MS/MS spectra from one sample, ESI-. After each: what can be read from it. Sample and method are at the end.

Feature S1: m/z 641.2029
strong (>30%): 135.0454 [C8H7O2-] 227.1079 [C15H15O2-] 271.0978 [C16H15O4-] 311.0565 [C17H11O6-] 369.0978 [C20H17O7-] 641.2032 [precursor]
medium (5-30%): 59.0138 [C2H3O2-] 61.9882 93.0347 [C6H5O-] 96.9602 131.0138 175.0040 212.0845 [C14H12O2-•] 215.0354 [C12H7O4-] 233.0460 [C12H9O5-] 421.1298 [C24H21O7-] 583.1617 [C33H27O10- loss of C3H6O] 597.2145 [C35H33O9- loss of CO2]
Result: Tentative composition C36H33O11-. Estimated probability 0.78. CE 27.5.

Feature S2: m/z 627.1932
strong (>30%): 87.0089 [C3H3O3-] 152.0116 [C7H4O4-•] 165.0194 [C8H5O4-] 180.0430 [C9H8O4-•] 195.0665 [C10H11O4-] 225.0770 [C11H13O5-] 337.0933 [C16H17O8-] 627.1914 [precursor]
medium (5-30%): 59.0138 [C2H3O2-] 71.0139 [C3H3O2-] 108.0218 [C6H4O2-•] 111.0088 [C5H3O3-] 137.0248 [C7H5O3-] 153.0195 [C7H5O4-] 179.0351 [C9H7O4-] 210.0539 [C10H10O5-•] 491.1552 [C24H27O11-] 609.1816 [C28H33O15- loss of H2O]
Result: Composition C28H35O16-; not identified further. Estimated probability 0.97. CE 27.5.

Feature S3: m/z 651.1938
strong (>30%): 119.0504 [C8H7O-] 163.0402 [C9H7O3-] 211.0766 [C14H11O2-] 651.1937 [precursor]
medium (5-30%): 71.0139 [C3H3O2-] 93.0347 [C6H5O-] 177.0557 [C10H9O3-] 210.0688 [C14H10O2-•] 212.0799 237.0924 [C16H13O2-] 239.1080 [C16H15O2-] 283.0977 [C17H15O4-]
weak (<5%): 115.0040 132.0583 145.0662 327.0877 445.1507 489.1420 [C24H25O11-]
Result: C30H35O16-; most likely C30H36O16 as [M-H]-. No structure assigned. Estimated probability 0.99. CE 27.5.

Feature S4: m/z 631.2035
strong (>30%): 409.1294 [C23H21O7-] 631.2032 [precursor]
medium (5-30%): 59.0139 [C2H3O2-] 71.0139 [C3H3O2-] 73.0295 [C3H5O2-] 101.0247 [C4H5O3-] 149.0609 [C9H9O2-] 161.0246 [C9H5O3-] 217.0508 [C12H9O4-] 379.0820 [C21H15O7-]
weak (<5%): 83.0140 [C4H3O2-] 89.0246 [C3H5O3-] 173.0609 [C11H9O2-] 177.0195 [C9H5O4-] 361.0724 [C21H13O6-] 394.1049 571.1816 [C29H31O12- loss of C2H4O2] 589.1950 [C29H33O13- loss of C2H2O]
Result: Tentative composition C31H35O14-. Estimated probability 0.85. CE 27.5.

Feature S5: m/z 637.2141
strong (>30%): 59.0139 [C2H3O2-] 359.1503 [C20H23O6-]
medium (5-30%): 71.0139 [C3H3O2-] 85.0295 [C4H5O2-] 89.0244 [C3H5O3-] 96.9602 101.0245 [C4H5O3-] 149.0245 [C8H5O3-] 164.0477 [C9H8O3-•] 175.0402 [C10H7O3-] 190.0638 [C11H10O3-•] 191.0716 [C11H11O3-] 193.0505 [C10H9O4-] 205.0867 [C12H13O3-] 208.0745 [C11H12O4-•] 223.0616 [C11H11O5-] 505.2673 593.3180
Result: Composition C30H37O15-; not identified further. Estimated probability 0.97. CE 27.5.

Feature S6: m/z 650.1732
strong (>30%): 134.0376 [C8H6O2-•] 138.0198 [C6H4NO3-] 193.0506 [C10H9O4-]
medium (5-30%): 108.0218 149.0610 [C9H9O2-] 160.0167 175.0401 [C10H7O3-] 178.0272
weak (<5%): 59.0138 [C2H3O2-] 89.0398 117.0348 [C8H5O-] 132.0218 135.0407 137.0246 139.0233 194.0539 414.1040 [C17H20NO11-] 474.1252
Result: C29H32NO16-; most likely C29H33NO16 as [M-H]-. No structure assigned. Likely class: Cinnamic acids and derivatives. Estimated probability 0.94. CE 27.5.

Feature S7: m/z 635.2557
strong (>30%): 59.0138 [C2H3O2-] 71.0139 [C3H3O2-] 89.0245 [C3H5O3-] 101.0245 [C4H5O3-] 113.0246 [C5H5O3-] 531.2450 [C25H39O12-]
medium (5-30%): 73.0295 [C3H5O2-] 83.0140 [C4H3O2-] 85.0296 [C4H5O2-] 119.0350 [C4H7O4-] 143.0353 [C6H7O4-] 161.0457 [C6H9O5-] 282.0538 [C16H10O5-•] 283.0605 311.0571 [C17H11O6-] 431.0979 515.1204 549.2560 [C25H41O13- loss of C3H2O3]
Result: C28H43O16-; most likely C28H44O16 as [M-H]-. No structure assigned. Estimated probability 0.91. CE 27.5.

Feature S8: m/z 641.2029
strong (>30%): 135.0454 [C8H7O2-] 227.1079 [C15H15O2-] 271.0978 [C16H15O4-] 311.0565 [C17H11O6-] 369.0978 [C20H17O7-] 641.2032 [precursor]
medium (5-30%): 59.0138 [C2H3O2-] 61.9882 93.0347 [C6H5O-] 96.9602 131.0138 175.0040 212.0845 [C14H12O2-•] 215.0354 [C12H7O4-] 233.0460 [C12H9O5-] 421.1298 [C24H21O7-] 583.1617 [C33H27O10- loss of C3H6O] 597.2145 [C35H33O9- loss of CO2]
Result: Tentative composition C36H33O11-. Estimated probability 0.78. CE 27.5.

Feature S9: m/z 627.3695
strong (>30%): 263.0714 [C17H11O3-] 389.1761 [C25H25O4-]
medium (5-30%): 264.0788 303.1027 [C20H15O3-] 318.1260 319.1333 345.1864 [C24H25O2-] 373.1808 [C25H25O3-] 390.1803 627.3692 [precursor]
weak (<5%): 119.0505 [C8H7O-] 223.0764 235.0765 251.0716 [C16H11O3-] 289.0863 301.1237 304.1107 391.1931
Result: C40H51O6-; most likely C40H52O6 as [M-H]-. No structure assigned. Estimated probability 0.97. CE 27.5.

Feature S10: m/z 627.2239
strong (>30%): 295.1705 [C20H23O2-] 339.1602 [C21H23O4-] 387.1968 [C26H27O3-] 413.1759 [C27H25O4-] 431.1862 [C27H27O5-] 609.2133 [C36H33O9- loss of H2O]
medium (5-30%): 108.0219 225.0920 [C15H13O2-] 240.0791 [C15H12O3-•] 263.0718 [C17H11O3-] 275.0725 [C18H11O3-] 289.0513 301.0506 309.1497 [C20H21O3-] 388.2002 487.1775 [C29H27O7-] 547.2130 [C35H31O6- loss of CH4O4] 565.2237 [C35H33O7- loss of CH2O3]
Result: Tentative composition C36H35O10-. Estimated probability 0.89. CE 27.5.

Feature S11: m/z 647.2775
strong (>30%): 59.0139 [C2H3O2-] 323.1349 [C13H23O9-]
medium (5-30%): 71.0139 [C3H3O2-] 89.0245 [C3H5O3-] 101.0245 [C4H5O3-] 113.0245 [C5H5O3-] 119.0350 [C4H7O4-] 324.1377
weak (<5%): 58.0059 72.9930 85.0295 96.9600 161.0459 179.0561 184.0621
Result: Composition C26H47O18-; not identified further. Estimated probability 0.98. CE 27.5.

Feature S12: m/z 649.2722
strong (>30%): 59.0139 [C2H3O2-] 71.0139 [C3H3O2-] 187.1130 [C13H15O-] 469.2079 [C23H33O10-] 649.2708 [precursor]
medium (5-30%): 73.0295 [C3H5O2-] 85.0296 [C4H5O2-] 89.0245 [C3H5O3-] 96.9601 101.0246 [C4H5O3-] 113.0246 [C5H5O3-] 119.0353 [C4H7O4-] 161.0456 [C6H9O5-] 161.1338 [C12H17-] 205.1235 [C13H17O2-] 237.0979 [C9H17O7-] 425.2168 470.2121
Result: Tentative composition C29H45O16-. Estimated probability 0.65. CE 27.5.

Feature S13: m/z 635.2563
strong (>30%): 59.0139 [C2H3O2-] 71.0139 [C3H3O2-] 89.0246 [C3H5O3-] 101.0245 [C4H5O3-] 113.0246 [C5H5O3-] 531.2455 [C25H39O12-]
medium (5-30%): 73.0296 [C3H5O2-] 83.0140 [C4H3O2-] 85.0297 [C4H5O2-] 95.0140 [C5H3O2-] 96.9602 119.0352 [C4H7O4-] 161.0459 [C6H9O5-] 179.0560 [C6H11O6-] 206.0829 532.2490 549.2542 591.2639
Result: C28H43O16-; most likely C28H44O16 as [M-H]-. No structure assigned. Estimated probability 0.93. CE 27.5.

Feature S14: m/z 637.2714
strong (>30%): 59.0139 [C2H3O2-] 71.0139 [C3H3O2-] 89.0245 [C3H5O3-] 101.0245 [C4H5O3-] 113.0246 [C5H5O3-] 206.0824 533.2606 [C25H41O12-] 551.2711 [C25H43O13- loss of C3H2O3]
medium (5-30%): 73.0295 [C3H5O2-] 83.0139 [C4H3O2-] 85.0295 [C4H5O2-] 119.0352 [C4H7O4-] 147.0453 [C9H7O2-] 161.0454 [C6H9O5-] 164.0716 179.0564 [C6H11O6-] 387.1665 [C18H27O9-] 593.2822 [C27H45O14- loss of CO2]
Result: Composition C28H45O16-; not identified further. Estimated probability 0.97. CE 27.5.

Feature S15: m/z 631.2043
strong (>30%): 59.0138 [C2H3O2-] 177.0195 [C9H5O4-] 192.0430 [C10H8O4-•] 207.0664 [C11H11O4-] 409.1294 [C23H21O7-]
medium (5-30%): 71.0139 [C3H3O2-] 73.0295 [C3H5O2-] 83.0140 [C4H3O2-] 96.9602 101.0245 [C4H5O3-] 113.0247 [C5H5O3-] 133.0298 [C8H5O2-] 157.0660 [C11H9O-] 201.0559 [C12H9O3-] 379.0813 410.1322 571.1821 [C29H31O12- loss of C2H4O2] 631.2023 [precursor]
Result: Tentative composition C31H35O14-. Estimated probability 0.59. CE 27.5.

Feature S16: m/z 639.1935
strong (>30%): 134.0374 [C8H6O2-•] 150.0323 [C8H6O3-•] 165.0558 [C9H9O3-] 639.1923 [precursor]
medium (5-30%): 59.0139 [C2H3O2-] 71.0139 [C3H3O2-] 75.0088 [C2H3O3-] 85.0296 [C4H5O2-] 99.0089 [C4H3O3-] 113.0245 [C5H5O3-] 149.0242 [C8H5O3-] 151.0404 [C8H7O3-] 175.0401 [C10H7O3-] 193.0506 [C10H9O4-] 195.0660 [C10H11O4-] 249.0612 [C9H13O8-] 442.1115 [C19H22O12-•] 443.1172
Result: Composition C29H35O16-; not identified further. Likely class: Lignan glycosides. Estimated probability 1.00. CE 27.5.

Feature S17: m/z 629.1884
strong (>30%): 59.0139 [C2H3O2-] 349.0717 [C20H13O6-] 379.1188 [C22H19O6-] 407.1138 [C23H19O7-]
medium (5-30%): 71.0139 [C3H3O2-] 73.0295 [C3H5O2-] 101.0245 [C4H5O3-] 113.0246 [C5H5O3-] 157.0660 [C11H9O-] 175.0763 [C11H11O2-] 201.0558 [C12H9O3-] 219.0663 [C12H11O4-] 321.0767 [C19H13O5-] 337.0722 [C19H13O6-] 363.0859 364.0951 [C21H16O6-•] 380.1227 408.1169
Result: C31H33O14-; most likely C31H34O14 as [M-H]-. No structure assigned. Estimated probability 0.85. CE 27.5.

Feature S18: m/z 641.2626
strong (>30%): 122.0614 [C7H8NO-] 152.0718 [C8H10NO2-] 285.1248 [C16H17N2O3-] 565.2460 [C33H33N4O5- loss of C2H4O3] 609.2357 [C34H33N4O7- loss of CH4O] 641.2624 [precursor]
medium (5-30%): 59.0138 [C2H3O2-] 134.0614 [C8H8NO-] 213.1036 [C13H13N2O-] 239.1195 [C15H15N2O-] 241.1349 [C15H17N2O-] 323.1039 [C18H15N2O4-] 358.1566 [C22H20N3O2-] 400.1671 [C24H22N3O3-] 523.2347 566.2491 568.2313 610.2401
Result: Composition C35H37N4O8-; not identified further. Likely class: Tetrapyrroles and derivatives. Estimated probability 1.00. CE 27.5.

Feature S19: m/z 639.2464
strong (>30%): 122.0613 [C7H8NO-] 152.0719 [C8H10NO2-] 398.1511 [C24H20N3O3-] 563.2303 [C33H31N4O5- loss of C2H4O3] 595.2566 [C34H35N4O6- loss of CO2] 607.2203 [C34H31N4O7- loss of CH4O] 639.2449 [precursor]
medium (5-30%): 94.0664 [C6H8N-] 107.0378 [C6H5NO-•] 134.0614 [C8H8NO-] 139.0278 370.1570 [C23H20N3O2-] 382.1169 [C20H18N2O6-•] 383.1264 [C20H19N2O6-] 410.1510 [C25H20N3O3-] 535.2361 564.2343 608.2216
Result: C35H35N4O8-; most likely C35H36N4O8 as [M-H]-. No structure assigned. Likely class: Tetrapyrroles and derivatives. Estimated probability 0.99. CE 27.5.
Candidates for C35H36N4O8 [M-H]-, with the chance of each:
  C#CC1=C(C)C(=CC2=NC(=C3c4[nH]c(Cc5[nH]c(C=O)c(C)c5CCO)c(C)c4C(=O)C3C(=O)OC)C(CCC(=O)O)C2C)NC1=O (in silico) (0.07)
  C=CC1=C(C)C(=CC2=NC(=C3c4[nH]c(Cc5[nH]c(C=O)c(C=O)c5CC)c(C)c4C(=O)C3C(=O)OC)C(CCC(=O)O)C2C)NC1=O (0.06)
  something else (0.87)

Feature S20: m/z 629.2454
strong (>30%): 59.0138 [C2H3O2-] 71.0139 [C3H3O2-] 73.0295 [C3H5O2-] 101.0245 [C4H5O3-] 453.2130 [C23H33O9-] 585.2550 [C28H41O13- loss of CO2]
medium (5-30%): 83.0140 [C4H3O2-] 85.0296 [C4H5O2-] 89.0245 [C3H5O3-] 96.9602 113.0246 [C5H5O3-] 119.0350 [C4H7O4-] 149.0458 [C5H9O5-] 161.0459 [C6H9O5-] 187.1495 [C14H19-] 231.1392 [C15H19O2-]
weak (<5%): 131.0350 [C5H7O4-] 175.0397 [C10H7O3-]
Result: Composition C29H41O15-; not identified further. Estimated probability 0.96. CE 27.5.

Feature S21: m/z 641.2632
strong (>30%): 122.0614 [C7H8NO-] 152.0718 [C8H10NO2-] 285.1246 [C16H17N2O3-] 565.2461 [C33H33N4O5- loss of C2H4O3] 609.2362 [C34H33N4O7- loss of CH4O] 641.2605 [precursor]
medium (5-30%): 59.0139 [C2H3O2-] 61.9884 96.9602 211.1349 [C12H19O3-] 213.1039 [C13H13N2O-] 239.1188 [C15H15N2O-] 301.1199 [C16H17N2O4-] 358.1557 [C22H20N3O2-] 400.1661 [C24H22N3O3-] 523.2369 [C31H31N4O4-] 566.2504 610.2396
Result: Composition C35H37N4O8-; not identified further. Likely class: Tetrapyrroles and derivatives. Estimated probability 1.00. CE 27.5.

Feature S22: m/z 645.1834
strong (>30%): 59.0139 [C2H3O2-] 148.0168 215.0714 [C13H11O3-] 379.1190 [C22H19O6-] 601.1928 [C30H33O13- loss of CO2]
medium (5-30%): 71.0140 [C3H3O2-] 73.0296 [C3H5O2-] 96.9601 101.0247 [C4H5O3-] 113.0249 [C5H5O3-] 157.0659 [C11H9O-] 163.0401 [C9H7O3-] 175.0764 [C11H11O2-] 201.0558 [C12H9O3-] 364.0948 [C21H16O6-•] 541.1738 [C28H29O11-] 559.1832 [C28H31O12- loss of C3H2O3] 602.1978
Result: Tentative composition C31H33O15-. Estimated probability 0.75. CE 27.5.

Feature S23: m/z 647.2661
strong (>30%): 375.1964 [C25H27O3-] 391.1916 [C25H27O4-] 629.2542 [C40H37O7- loss of H2O]
medium (5-30%): 157.0660 [C11H9O-] 201.0559 [C12H9O3-] 223.0768 [C15H11O2-] 255.0665 [C15H11O4-] 304.1097 347.2020 [C24H27O2-] 373.1801 374.1843 392.1949 393.2040 399.1967 [C27H27O3-] 409.2009 415.1913 [C27H27O4-] 417.2067 [C27H29O4-] 647.2614 [precursor]
Result: C40H39O8-; most likely C40H40O8 as [M-H]-. No structure assigned. Estimated probability 0.96. CE 27.5.

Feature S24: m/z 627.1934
strong (>30%): 87.0089 [C3H3O3-] 111.0090 [C5H3O3-] 165.0195 [C8H5O4-] 180.0430 [C9H8O4-•] 195.0664 [C10H11O4-] 225.0771 [C11H13O5-] 491.1568 [C24H27O11-] 627.1926 [precursor]
medium (5-30%): 59.0138 [C2H3O2-] 71.0139 [C3H3O2-] 137.0248 [C7H5O3-] 179.0356 [C9H7O4-] 179.0713 [C10H11O3-] 181.0504 [C9H9O4-] 194.0587 [C10H10O4-•] 210.0534 [C10H10O5-•] 264.0642 [C13H12O6-•] 609.1826 [C28H33O15- loss of H2O]
Result: Composition C28H35O16-; not identified further. Estimated probability 0.97. CE 27.5.

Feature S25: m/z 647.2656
strong (>30%): 201.0559 [C12H9O3-] 375.1964 [C25H27O3-] 391.1920 [C25H27O4-] 399.1966 [C27H27O3-] 417.2072 [C27H29O4-] 629.2549 [C40H37O7- loss of H2O] 647.2642 [precursor]
medium (5-30%): 157.0660 [C11H9O-] 175.0762 [C11H11O2-] 223.0769 [C15H11O2-] 229.0500 255.0666 [C15H11O4-] 347.2024 [C24H27O2-] 373.1794 392.1947 393.2079 [C25H29O4-] 431.1859 [C27H27O5-] 630.2586
Result: C40H39O8-; most likely C40H40O8 as [M-H]-. No structure assigned. Estimated probability 0.96. CE 27.5.

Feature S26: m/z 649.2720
strong (>30%): 59.0139 [C2H3O2-] 71.0139 [C3H3O2-] 101.0245 [C4H5O3-] 187.1131 [C13H15O-] 205.1236 [C13H17O2-] 469.2086 [C23H33O10-] 649.2709 [precursor]
medium (5-30%): 75.0089 [C2H3O3-] 85.0295 [C4H5O2-] 89.0246 [C3H5O3-] 96.9603 113.0245 [C5H5O3-] 119.0352 [C4H7O4-] 161.0453 [C6H9O5-] 161.1336 [C12H17-] 237.0981 [C9H17O7-] 425.2234 470.2137
Result: Tentative composition C29H45O16-. Estimated probability 0.65. CE 27.5.

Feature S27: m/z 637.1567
strong (>30%): 121.0297 [C7H5O2-] 351.1088 [C17H19O8-]
medium (5-30%): 59.0139 [C2H3O2-] 71.0138 [C3H3O2-] 87.0089 [C3H3O3-] 89.0247 [C3H5O3-] 96.9604 101.0245 [C4H5O3-] 107.0504 [C7H7O-] 112.0531 130.9987 [C4H3O5-] 147.0455 [C9H7O2-] 163.0402 [C9H7O3-] 235.1334 [C14H19O3-] 254.0434 [C11H10O7-•] 269.0460 [C15H9O5-] 373.2579 457.2601
Result: C32H29O14-; most likely C32H30O14 as [M-H]-. No structure assigned. Estimated probability 0.76. CE 27.5.

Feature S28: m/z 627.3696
strong (>30%): 345.1864 [C24H25O2-] 373.1813 [C25H25O3-] 389.1763 [C25H25O4-] 627.3692 [precursor]
medium (5-30%): 119.0504 [C8H7O-] 210.0693 223.0765 [C15H11O2-] 263.0714 [C17H11O3-] 264.0797 275.0717 [C18H11O3-] 289.0874 [C19H13O3-] 303.1028 [C20H15O3-] 304.1105 [C20H16O3-•] 371.1655 [C25H23O3-] 390.1802 391.1916 [C25H27O4-]
weak (<5%): 235.0753 261.0922 [C18H13O2-]
Result: C40H51O6-; most likely C40H52O6 as [M-H]-. No structure assigned. Estimated probability 0.97. CE 27.5.

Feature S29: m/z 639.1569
strong (>30%): 124.0167 [C6H4O3-•] 149.9960 168.0066 [C7H4O5-•] 639.1572 [precursor]
medium (5-30%): 123.0090 125.0247 [C6H5O3-] 134.0376 [C8H6O2-•] 169.0140 [C7H5O5-] 193.0511 [C10H9O4-]
weak (<5%): 59.0138 [C2H3O2-] 85.0295 95.0139 151.0032 160.0170 175.0400 331.0688 443.1561 463.1092
Result: C28H31O17-; most likely C28H32O17 as [M-H]-. No structure assigned. Estimated probability 0.93. CE 27.5.

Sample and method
Source given for the study: Amorpha fruticosa
Mass spectrometer: Q Exactive
Data set: Reference metabolome of Amorpha fruticosa, several tissues, redundant spectra removed
